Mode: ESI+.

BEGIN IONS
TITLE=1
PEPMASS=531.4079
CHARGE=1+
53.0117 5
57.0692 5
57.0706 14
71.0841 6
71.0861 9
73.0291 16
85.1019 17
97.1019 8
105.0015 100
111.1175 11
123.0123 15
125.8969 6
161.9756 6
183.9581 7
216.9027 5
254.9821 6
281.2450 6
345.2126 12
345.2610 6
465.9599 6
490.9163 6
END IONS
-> Ion C30H59O5S+, likely [M+H]+ of C30H58O5S; structure open. Elutes at 10.3 min.
Candidates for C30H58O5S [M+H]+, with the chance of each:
Didodecyl 3,3'-sulphinylbispropionate, CCCCCCCCCCCCOC(=O)CC[S+]([O-])CCC(=O)OCCCCCCCCCCCC 0.30
CCCCCCCCCCCCOC(=O)CCSCCC(=O)OCCCCCCC(O)CCCCC 0.04
CCCCCCCCCCCCOC(=O)CCSCC(O)C(=O)OCCCCCCCCCCCC 0.03
CCCCCCCCCCCCOC(=O)CCSCCC(=O)OCCCCCCCCCCCCO (in silico) 0.03
none of these 0.60

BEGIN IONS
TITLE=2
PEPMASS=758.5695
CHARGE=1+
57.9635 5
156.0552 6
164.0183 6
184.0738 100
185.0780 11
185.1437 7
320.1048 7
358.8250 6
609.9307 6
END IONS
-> Lipid: PC 34:2 (C42H80NO8P, [M+H]+). Elutes at 10.3 min.

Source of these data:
Species: Komagataella phaffii
MS platform: Q Exactive HF
Sample metadata: extract: lipid extract; method: reverse phase C18 (HSS T3), positive mode, Q Exactive HF
Study: Komagataella phaffii lipids RP 27min
